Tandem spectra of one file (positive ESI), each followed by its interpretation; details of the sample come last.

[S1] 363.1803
95.086(235) C7H11+; 107.086(252) C8H11+; 109.065(232) C7H9O+; 119.086(292) C9H11+; 121.101(228); 123.080(222) C8H11O+; 133.101(245); 145.101(245); 157.101(232) C12H13+; 159.116(220) C12H15+; 161.097(215) C11H13O+; 171.117(286) C13H15+ (loss of C7H12O6); 173.133(191) C13H17+ (loss of C7H10O6); 183.117(194) C14H15+ (loss of C6H12O6); 187.112(191) C13H15O+ (loss of C7H12O5); 197.132(188) C15H17+ (loss of C5H10O6); 199.112(200) C14H15O+ (loss of C6H12O5); 257.154(297) C17H21O2+ (loss of C3H6O4); 271.169(271) C18H23O2+ (loss of C2H4O4); 285.148(214) C18H21O3+ (loss of C2H6O3); 299.164(495) C19H23O3+ (loss of CH2O2 + H2O); 299.200(210); 317.175(387) C19H25O4+ (loss of CH2O2); 327.159(426) C20H23O4+ (loss of 2 H2O); 327.196(208); 345.170(644) C20H25O5+ (loss of H2O); 345.206(258); 363.179(999) precursor
C20H27O6+; most likely C20H26O6 as [M+H]+. No structure assigned. RT = 8.0 min

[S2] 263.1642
81.070(44) C6H9+ (loss of C10H14O3); 105.070(50) C8H9+ (loss of C8H14O3); 107.085(62) C8H11+ (loss of C8H12O3); 109.065(40) C7H9O+ (loss of C9H14O2); 119.086(100) C9H11+ (loss of C7H12O3); 121.101(46); 131.086(41) C10H11+ (loss of C6H12O3); 133.101(91); 135.080(63) C9H11O+ (loss of C7H12O2); 143.086(49) C11H11+ (loss of C5H12O3); 147.080(131) C10H11O+ (loss of C6H12O2); 147.117(39) C11H15+ (loss of C5H8O3); 157.101(74) C12H13+ (loss of C4H10O3); 159.117(77) C12H15+ (loss of C4H8O3); 161.096(119) C11H13O+ (loss of C5H10O2); 163.075(38) C10H11O2+ (loss of C6H12O); 171.116(40) C13H15+ (loss of C3H8O3); 175.112(43) C12H15O+ (loss of C4H8O2); 185.133(65) C14H17+ (loss of C2H6O3); 189.091(88) C12H13O2+ (loss of C4H10O); 199.148(40) C15H19+ (loss of CH2O2 + H2O); 203.143(120) C14H19O+ (loss of C2H4O2); 207.102(85) C12H15O3+ (loss of C4H8); 217.123(52) C14H17O2+ (loss of C2H6O); 227.143(44) C16H19O+ (loss of 2 H2O); 245.116(61); 245.154(141) C16H21O2+ (loss of H2O); 263.164(999) precursor
Composition C16H23O3+; not identified further. RT = 8.0 min

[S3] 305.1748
107.086(171) C8H11+ (loss of C10H14O4); 109.065(161) C7H9O+ (loss of C11H16O3); 119.086(189) C9H11+ (loss of C9H14O4); 121.101(135); 133.101(152); 135.080(169) C9H11O+ (loss of C9H14O3); 145.101(168); 157.101(196) C12H13+ (loss of C6H12O4); 159.117(179) C12H15+ (loss of C6H10O4); 161.096(130) C11H13O+ (loss of C7H12O3); 163.075(267) C10H11O2+ (loss of C8H14O2); 171.117(198) C13H15+ (loss of C5H10O4); 173.133(143) C13H17+ (loss of C5H8O4); 175.113(135) C12H15O+ (loss of C6H10O3); 178.099(243) C11H14O2+•; 185.133(125) C14H17+ (loss of C4H8O4); 187.112(167) C13H15O+ (loss of C5H10O3); 199.112(135) C14H15O+ (loss of C4H10O3); 199.148(166) C15H19+ (loss of C3H6O4); 203.107(129) C13H15O2+ (loss of C5H10O2); 205.122(183) C13H17O2+ (loss of C5H8O2); 227.143(148) C16H19O+ (loss of C2H6O3); 241.159(235) C17H21O+ (loss of CH2O2 + H2O); 245.154(247) C16H21O2+ (loss of C2H4O2); 259.169(302) C17H23O2+ (loss of CH2O2); 269.154(190) C18H21O2+ (loss of 2 H2O); 287.164(463) C18H23O3+ (loss of H2O); 305.175(999) precursor
Composition C18H25O4+; not identified further. RT = 8.0 min

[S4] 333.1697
81.070(199) C6H9+; 93.070(209) C7H9+; 95.086(222) C7H11+; 105.070(204) C8H9+; 107.085(292) C8H11+; 109.101(231) C8H13+; 119.086(225) C9H11+; 121.101(202); 133.101(289); 145.101(331); 157.101(276) C12H13+ (loss of C7H12O5); 159.117(253) C12H15+ (loss of C7H10O5); 161.096(194) C11H13O+ (loss of C8H12O4); 171.117(310) C13H15+ (loss of C6H10O5); 173.097(202) C12H13O+ (loss of C7H12O4); 183.117(210) C14H15+ (loss of C5H10O5); 185.133(204) C14H17+ (loss of C5H8O5); 227.143(251) C16H19O+ (loss of C3H6O4); 241.159(275) C17H21O+ (loss of C2H4O4); 269.154(445) C18H21O2+ (loss of CH2O2 + H2O); 283.169(203); 287.165(594) C18H23O3+ (loss of CH2O2); 287.200(197); 297.185(204); 301.180(278); 315.159(555) C19H23O4+ (loss of H2O); 315.196(518); 333.169(999) precursor
Composition C19H25O5+; not identified further. RT = 8.0 min

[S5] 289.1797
95.086(154) C7H11+ (loss of C11H14O3); 105.070(146) C8H9+ (loss of C10H16O3); 107.086(172) C8H11+ (loss of C10H14O3); 109.065(180) C7H9O+ (loss of C11H16O2); 119.086(179) C9H11+ (loss of C9H14O3); 135.081(193) C9H11O+ (loss of C9H14O2); 137.096(143) C9H13O+ (loss of C9H12O2); 145.101(191); 157.102(164) C12H13+ (loss of C6H12O3); 159.117(201) C12H15+ (loss of C6H10O3); 169.102(159) C13H13+ (loss of C5H12O3); 171.117(176) C13H15+ (loss of C5H10O3); 173.096(182) C12H13O+ (loss of C6H12O2); 183.117(146) C14H15+ (loss of C4H10O3); 185.132(146) C14H17+ (loss of C4H8O3); 187.112(214) C13H15O+ (loss of C5H10O2); 189.127(144) C13H17O+ (loss of C5H8O2); 201.128(148) C14H17O+ (loss of C4H8O2); 213.128(140) C15H17O+ (loss of C3H8O2); 225.164(138) C17H21+ (loss of CH2O2 + H2O); 229.122(151) C15H17O2+ (loss of C3H8O); 229.159(340) C16H21O+ (loss of C2H4O2); 231.138(148) C15H19O2+ (loss of C3H6O); 243.137(198); 243.175(208) C17H23O+ (loss of CH2O2); 271.133(190); 271.169(547) C18H23O2+ (loss of H2O); 289.180(999) precursor
Composition C18H25O3+; not identified further. RT = 8.0 min

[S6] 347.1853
81.070(129) C6H9+; 95.085(173) C7H11+; 105.070(135) C8H9+; 107.085(171) C8H11+; 109.065(132) C7H9O+; 119.086(146) C9H11+; 133.101(167); 145.101(170); 147.117(151) C11H15+; 149.096(126) C10H13O+ (loss of C10H14O4); 157.101(168) C12H13+ (loss of C8H14O5); 159.081(159) C11H11O+ (loss of C9H16O4); 159.117(146) C12H15+ (loss of C8H12O5); 171.117(175) C13H15+ (loss of C7H12O5); 185.132(129) C14H17+ (loss of C6H10O5); 187.112(124) C13H15O+ (loss of C7H12O4); 223.148(135) C17H19+ (loss of C3H8O5); 241.122(149) C16H17O2+ (loss of C4H10O3); 255.174(171) C18H23O+ (loss of C2H4O4); 269.154(167) C18H21O2+ (loss of C2H6O3); 283.169(331) C19H23O2+ (loss of CH2O2 + H2O); 287.165(184) C18H23O3+ (loss of C2H4O2); 291.124(130) C16H19O5+ (loss of C4H8); 301.180(325) C19H25O3+ (loss of CH2O2); 311.164(232) C20H23O3+ (loss of 2 H2O); 329.175(544) C20H25O4+ (loss of H2O); 329.211(135); 347.184(999) precursor
Composition C20H27O5+; not identified further. RT = 8.0 min

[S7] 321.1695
81.070(196) C6H9+; 107.085(263) C8H11+; 109.101(216) C8H13+; 119.085(298) C9H11+; 121.101(202); 133.101(267); 145.101(259); 149.096(206) C10H13O+ (loss of C8H12O4); 157.101(188) C12H13+ (loss of C6H12O5); 159.117(263) C12H15+ (loss of C6H10O5); 161.096(208) C11H13O+ (loss of C7H12O4); 171.117(227) C13H15+ (loss of C5H10O5); 173.096(212) C12H13O+ (loss of C6H12O4); 173.132(189) C13H17+ (loss of C5H8O5); 175.112(191) C12H15O+ (loss of C6H10O4); 187.111(192) C13H15O+ (loss of C5H10O4); 201.128(206) C14H17O+ (loss of C4H8O4); 215.143(216) C15H19O+ (loss of C3H6O4); 229.159(225) C16H21O+ (loss of C2H4O4); 243.138(241) C16H19O2+ (loss of C2H6O3); 257.154(477) C17H21O2+ (loss of CH2O2 + H2O); 261.148(233); 275.164(471) C17H23O3+ (loss of CH2O2); 285.149(246) C18H21O3+ (loss of 2 H2O); 285.185(204); 303.159(613) C18H23O4+ (loss of H2O); 303.195(316); 321.169(999) precursor
C18H25O5+; most likely C18H24O5 as [M+H]+. No structure assigned. RT = 8.0 min

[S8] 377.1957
81.070(175) C6H9+; 93.070(192) C7H9+; 95.085(209) C7H11+; 105.070(200) C8H9+; 107.086(282) C8H11+; 109.065(193) C7H9O+; 109.101(205) C8H13+; 119.085(250) C9H11+; 121.101(181); 133.101(257); 145.101(195); 147.117(165) C11H15+; 157.101(231) C12H13+; 159.117(276) C12H15+; 161.096(215) C11H13O+; 225.127(165) C16H17O+ (loss of C5H12O5); 257.155(169) C17H21O2+ (loss of C4H8O4); 271.169(171) C18H23O2+ (loss of C3H6O4); 285.185(197) C19H25O2+ (loss of C2H4O4); 295.170(182) C20H23O2+ (loss of CH6O4); 299.164(206) C19H23O3+ (loss of C2H6O3); 313.180(343) C20H25O3+ (loss of CH2O2 + H2O); 317.175(166) C19H25O4+ (loss of C2H4O2); 331.191(302) C20H27O4+ (loss of CH2O2); 341.175(283) C21H25O4+ (loss of 2 H2O); 359.186(375) C21H27O5+ (loss of H2O); 359.228(213); 377.195(999) precursor
C21H29O6+; most likely C21H28O6 as [M+H]+. No structure assigned. Likely class: Prenol lipids. RT = 8.1 min

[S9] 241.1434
81.070(94) C6H9+ (loss of C7H12O4); 93.070(135) C7H9+ (loss of C6H12O4); 95.086(152) C7H11+ (loss of C6H10O4); 105.070(89) C8H9+ (loss of C5H12O4); 107.086(373) C8H11+ (loss of C5H10O4); 109.065(70) C7H9O+ (loss of C6H12O3); 109.101(129) C8H13+ (loss of C5H8O4); 119.086(205) C9H11+ (loss of C4H10O4); 121.101(999); 123.080(163) C8H11O+ (loss of C5H10O3); 125.096(373) C8H13O+ (loss of C5H8O3); 133.101(132); 135.081(76) C9H11O+ (loss of C4H10O3); 135.117(931) C10H15+ (loss of C3H6O4); 145.101(182); 153.128(109) C10H17O+ (loss of C3H4O3); 159.117(172) C12H15+ (loss of CH6O4); 161.096(94) C11H13O+ (loss of C2H8O3); 163.112(506) C11H15O+ (loss of C2H6O3); 165.091(130) C10H13O2+ (loss of C3H8O2); 167.071(74) C9H11O3+ (loss of C4H10O); 177.127(249) C12H17O+ (loss of CH2O2 + H2O); 179.107(76) C11H15O2+ (loss of C2H6O2); 181.122(367) C11H17O2+ (loss of C2H4O2); 195.137(82) C12H19O2+ (loss of CH2O2); 205.122(519) C13H17O2+ (loss of 2 H2O); 223.133(393) C13H19O3+ (loss of H2O); 241.143(542) precursor
C13H21O4+; most likely C13H20O4 as [M+H]+. No structure assigned. RT = 8.1 min

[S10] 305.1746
95.085(185) C7H11+; 107.086(186) C8H11+ (loss of C10H14O4); 109.065(225) C7H9O+ (loss of C11H16O3); 119.085(197) C9H11+ (loss of C9H14O4); 121.101(145); 123.081(165) C8H11O+ (loss of C10H14O3); 133.101(203); 145.101(184); 151.075(144) C9H11O2+ (loss of C9H14O2); 157.101(195) C12H13+ (loss of C6H12O4); 159.117(250) C12H15+ (loss of C6H10O4); 161.096(197) C11H13O+ (loss of C7H12O3); 171.117(190) C13H15+ (loss of C5H10O4); 173.133(156); 185.133(179) C14H17+ (loss of C4H8O4); 187.111(157) C13H15O+ (loss of C5H10O3); 199.112(158) C14H15O+ (loss of C4H10O3); 199.148(206); 201.127(156) C14H17O+ (loss of C4H8O3); 203.107(186) C13H15O2+ (loss of C5H10O2); 227.143(176) C16H19O+ (loss of C2H6O3); 241.159(226) C17H21O+ (loss of CH2O2 + H2O); 245.154(272) C16H21O2+ (loss of C2H4O2); 259.169(345) C17H23O2+ (loss of CH2O2); 269.154(218) C18H21O2+ (loss of 2 H2O); 287.164(541) C18H23O3+ (loss of H2O); 287.200(149); 305.175(999) precursor
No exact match. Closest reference: parthenolide, C=C1C(=O)OC2C1CCC(C)=CCCC1(C)OC21 ([M+H]+ 249.1485), shifted by +56.0262 (+C3H4O). (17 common, 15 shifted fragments) So [M+H]+ of C18H24O4. Treat the relationship as a lead only. RT = 8.1 min

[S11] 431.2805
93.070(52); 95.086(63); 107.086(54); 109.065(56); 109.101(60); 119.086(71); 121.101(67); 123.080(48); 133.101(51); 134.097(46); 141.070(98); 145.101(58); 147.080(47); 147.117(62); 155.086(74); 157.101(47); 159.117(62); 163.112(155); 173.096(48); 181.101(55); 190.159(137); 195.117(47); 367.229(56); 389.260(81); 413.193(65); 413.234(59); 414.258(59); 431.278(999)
No confident match or formula. RT = 8.1 min

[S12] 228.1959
79.054(60) C6H7+ (loss of C7H19NO2); 81.070(434) C6H9+ (loss of C7H17NO2); 83.086(370) C6H11+ (loss of C7H15NO2); 85.065(53) C5H9O+ (loss of C8H17NO); 91.054(66) C7H7+ (loss of C6H19NO2); 93.070(145) C7H9+ (loss of C6H17NO2); 95.086(999) C7H11+ (loss of C6H15NO2); 97.065(89) C6H9O+ (loss of C7H17NO); 97.101(283) C7H13+ (loss of C6H13NO2); 105.070(72) C8H9+ (loss of C5H17NO2); 107.086(79) C8H11+ (loss of C5H15NO2); 109.101(655) C8H13+ (loss of C5H13NO2); 111.080(115) C7H11O+ (loss of C6H15NO); 111.117(46) C8H15+ (loss of C5H11NO2); 119.086(208) C9H11+ (loss of C4H15NO2); 121.101(67); 123.081(61) C8H11O+ (loss of C5H15NO); 123.117(90) C9H15+ (loss of C4H11NO2); 133.101(233); 135.117(66) C10H15+ (loss of C3H11NO2); 137.096(82); 147.117(143) C11H15+ (loss of C2H11NO2); 149.133(78) C11H17+ (loss of C2H9NO2); 151.148(113) C11H19+ (loss of C2H7NO2); 175.148(652) C13H19+ (loss of 2 H2O + NH3); 193.159(272) C13H21O+ (loss of H2O + NH3); 211.169(76) C13H23O2+ (loss of NH3); 228.196(120) precursor
Composition C13H26NO2+; not identified further. RT = 8.1 min

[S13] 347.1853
81.070(121) C6H9+; 95.085(134) C7H11+; 105.070(112) C8H9+; 107.085(140) C8H11+; 109.065(126) C7H9O+; 119.086(177) C9H11+; 121.101(111); 123.080(118) C8H11O+; 135.080(106) C9H11O+; 145.101(149); 147.117(125) C11H15+; 157.101(144) C12H13+ (loss of C8H14O5); 159.117(125) C12H15+ (loss of C8H12O5); 161.096(107) C11H13O+ (loss of C9H14O4); 171.117(137) C13H15+ (loss of C7H12O5); 185.132(124) C14H17+ (loss of C6H10O5); 199.111(110) C14H15O+ (loss of C6H12O4); 201.127(113) C14H17O+ (loss of C6H10O4); 227.143(122) C16H19O+ (loss of C4H8O4); 255.175(148) C18H23O+ (loss of C2H4O4); 283.169(330) C19H23O2+ (loss of CH2O2 + H2O); 287.164(134) C18H23O3+ (loss of C2H4O2); 301.180(302) C19H25O3+ (loss of CH2O2); 311.164(217) C20H23O3+ (loss of 2 H2O); 329.138(123); 329.175(488) C20H25O4+ (loss of H2O); 329.211(148); 347.184(999) precursor
Composition C20H27O5+; not identified further. RT = 8.1 min

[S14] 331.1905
93.070(132) C7H9+; 95.086(170) C7H11+; 107.085(228) C8H11+; 119.085(193) C9H11+; 121.101(188); 133.101(166); 143.086(134) C11H11+ (loss of C9H16O4); 145.101(177); 147.081(157) C10H11O+ (loss of C10H16O3); 157.101(170) C12H13+ (loss of C8H14O4); 159.117(186) C12H15+ (loss of C8H12O4); 161.096(135) C11H13O+ (loss of C9H14O3); 171.117(222) C13H15+ (loss of C7H12O4); 173.096(146) C12H13O+ (loss of C8H14O3); 183.116(176) C14H15+ (loss of C6H12O4); 197.132(173) C15H17+ (loss of C5H10O4); 207.101(168) C12H15O3+ (loss of C8H12O); 211.111(143) C15H15O+ (loss of C5H12O3); 213.127(131) C15H17O+ (loss of C5H10O3); 257.154(141) C17H21O2+ (loss of C3H6O2); 267.174(145) C19H23O+ (loss of CH2O2 + H2O); 271.169(165) C18H23O2+ (loss of C2H4O2); 285.149(151) C18H21O3+ (loss of C2H6O); 285.185(300) C19H25O2+ (loss of CH2O2); 295.169(139) C20H23O2+ (loss of 2 H2O); 313.143(162); 313.180(484) C20H25O3+ (loss of H2O); 331.190(999) precursor
Composition C20H27O4+; not identified further. RT = 8.1 min

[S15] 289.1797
81.070(174) C6H9+; 93.070(169) C7H9+ (loss of C11H16O3); 95.085(220) C7H11+ (loss of C11H14O3); 105.070(190) C8H9+ (loss of C10H16O3); 107.086(185) C8H11+ (loss of C10H14O3); 119.086(314) C9H11+ (loss of C9H14O3); 121.101(236); 131.086(189) C10H11+ (loss of C8H14O3); 133.101(166); 145.101(259); 157.101(208) C12H13+ (loss of C6H12O3); 159.117(357) C12H15+ (loss of C6H10O3); 161.132(171) C12H17+ (loss of C6H8O3); 171.117(291) C13H15+ (loss of C5H10O3); 173.096(199) C12H13O+ (loss of C6H12O2); 183.117(174) C14H15+ (loss of C4H10O3); 185.133(250) C14H17+ (loss of C4H8O3); 187.112(264) C13H15O+ (loss of C5H10O2); 197.132(175) C15H17+ (loss of C3H8O3); 201.128(181) C14H17O+ (loss of C4H8O2); 211.148(180) C16H19+ (loss of C2H6O3); 225.164(212) C17H21+ (loss of CH2O2 + H2O); 229.159(266) C16H21O+ (loss of C2H4O2); 243.137(208); 243.174(399) C17H23O+ (loss of CH2O2); 271.133(230); 271.169(669) C18H23O2+ (loss of H2O); 289.180(999) precursor
Composition C18H25O3+; not identified further. RT = 8.1 min

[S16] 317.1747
81.070(152) C6H9+; 95.086(185) C7H11+; 105.070(174) C8H9+; 107.086(182) C8H11+; 109.101(151) C8H13+; 119.085(211) C9H11+ (loss of C10H14O4); 121.101(149); 131.086(176) C10H11+ (loss of C9H14O4); 133.101(167); 145.101(225); 157.101(200) C12H13+ (loss of C7H12O4); 159.117(185) C12H15+ (loss of C7H10O4); 161.096(235) C11H13O+ (loss of C8H12O3); 169.101(185) C13H13+ (loss of C6H12O4); 171.116(210) C13H15+ (loss of C6H10O4); 173.096(167) C12H13O+ (loss of C7H12O3); 183.117(174) C14H15+ (loss of C5H10O4); 187.112(158) C13H15O+ (loss of C6H10O3); 197.132(204) C15H17+ (loss of C4H8O4); 211.148(179) C16H19+ (loss of C3H6O4); 243.138(150) C16H19O2+ (loss of C3H6O2); 253.158(243) C18H21O+ (loss of CH2O2 + H2O); 257.154(244) C17H21O2+ (loss of C2H4O2); 271.169(469) C18H23O2+ (loss of CH2O2); 281.153(199) C19H21O2+ (loss of 2 H2O); 299.164(483) C19H23O3+ (loss of H2O); 299.201(239); 317.174(999) precursor
Composition C19H25O4+; not identified further. RT = 8.2 min

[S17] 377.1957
81.070(264) C6H9+; 93.070(192) C7H9+; 95.085(238) C7H11+; 105.070(213) C8H9+; 107.086(285) C8H11+; 109.065(182) C7H9O+; 109.101(174) C8H13+; 119.086(250) C9H11+; 121.101(228); 123.081(222) C8H11O+; 133.101(247); 145.101(223); 149.096(201) C10H13O+; 157.101(241) C12H13+; 159.117(248) C12H15+; 171.117(214) C13H15+; 173.133(175) C13H17+; 183.117(201) C14H15+ (loss of C7H14O6); 189.127(186) C13H17O+ (loss of C8H12O5); 271.169(193) C18H23O2+ (loss of C3H6O4); 285.184(236) C19H25O2+ (loss of C2H4O4); 299.164(270) C19H23O3+ (loss of C2H6O3); 313.180(304) C20H25O3+ (loss of CH2O2 + H2O); 331.190(308) C20H27O4+ (loss of CH2O2); 341.174(241) C21H25O4+ (loss of 2 H2O); 341.212(189); 359.186(525) C21H27O5+ (loss of H2O); 377.194(999) precursor
Composition C21H29O6+; not identified further. RT = 8.2 min

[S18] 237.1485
93.070(54) C7H9+ (loss of C7H12O3); 95.085(43) C7H11+ (loss of C7H10O3); 107.086(60) C8H11+ (loss of C6H10O3); 109.101(65) C8H13+ (loss of C6H8O3); 119.086(44) C9H11+ (loss of C5H10O3); 121.065(175) C8H9O+ (loss of C6H12O2); 121.101(50); 133.101(43); 135.117(56) C10H15+ (loss of C4H6O3); 159.117(89) C12H15+ (loss of C2H6O3); 163.112(60) C11H15O+ (loss of C3H6O2); 173.133(41) C13H17+ (loss of CH2O2 + H2O); 177.127(944) C12H17O+ (loss of C2H4O2); 191.143(58) C13H19O+ (loss of CH2O2); 205.122(999) C13H17O2+ (loss of CH4O); 219.138(70) C14H19O2+ (loss of H2O); 237.148(171) precursor
C14H21O3+; most likely C14H20O3 as [M+H]+. No structure assigned. RT = 8.2 min

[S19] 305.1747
81.070(247) C6H9+; 93.070(180) C7H9+; 107.086(261) C8H11+ (loss of C10H14O4); 109.065(192) C7H9O+ (loss of C11H16O3); 119.086(314) C9H11+ (loss of C9H14O4); 121.101(373); 131.085(199) C10H11+ (loss of C8H14O4); 133.101(197); 145.101(275); 157.101(277) C12H13+ (loss of C6H12O4); 159.117(327) C12H15+ (loss of C6H10O4); 161.096(188) C11H13O+ (loss of C7H12O3); 171.117(256) C13H15+ (loss of C5H10O4); 173.132(270) C13H17+ (loss of C5H8O4); 185.132(230) C14H17+ (loss of C4H8O4); 187.111(246) C13H15O+ (loss of C5H10O3); 189.127(180) C13H17O+ (loss of C5H8O3); 199.148(207) C15H19+ (loss of C3H6O4); 201.127(175) C14H17O+ (loss of C4H8O3); 203.143(222) C14H19O+ (loss of C4H6O3); 227.143(176) C16H19O+ (loss of C2H6O3); 241.159(262) C17H21O+ (loss of CH2O2 + H2O); 245.153(300) C16H21O2+ (loss of C2H4O2); 259.170(455) C17H23O2+ (loss of CH2O2); 269.154(251) C18H21O2+ (loss of 2 H2O); 287.164(734) C18H23O3+ (loss of H2O); 287.201(310); 305.174(999) precursor
Composition C18H25O4+; not identified further. RT = 8.2 min

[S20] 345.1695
93.070(95) C7H9+; 95.049(97) C6H7O+; 95.085(99) C7H11+; 107.085(130) C8H11+; 109.065(94) C7H9O+; 109.101(94) C8H13+; 119.086(104) C9H11+; 121.101(100); 133.101(98); 135.080(999) C9H11O+; 145.101(137); 157.101(108) C12H13+ (loss of C8H12O5); 159.117(113) C12H15+ (loss of C8H10O5); 171.116(110) C13H15+ (loss of C7H10O5); 173.096(163) C12H13O+ (loss of C8H12O4); 183.117(128) C14H15+ (loss of C6H10O5); 185.096(120) C13H13O+ (loss of C7H12O4); 234.113(485); 239.143(96) C17H19O+ (loss of C3H6O4); 253.159(114) C18H21O+ (loss of C2H4O4); 267.138(107) C18H19O2+ (loss of C2H6O3); 271.169(100) C18H23O2+ (loss of C2H2O3); 281.154(141) C19H21O2+ (loss of CH2O2 + H2O); 299.164(179) C19H23O3+ (loss of CH2O2); 299.200(108); 327.159(269) C20H23O4+ (loss of H2O); 327.196(190); 345.168(829) precursor
Composition C20H25O5+; not identified further. RT = 8.2 min

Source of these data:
Source given for the study: environmental samples
Instrument: Q Exactive
Sample: setting: Surface; method: C18 reverse phase, Q Exactive, positive ESI; extract: solid phase extraction (PPL), methanol; latitude and longitude as deposited: 18.50 N, 108.50 W; material: dissolved organic matter from seawater (PPL extract)
Title: Lab ETNP 2017 and 2018
Repository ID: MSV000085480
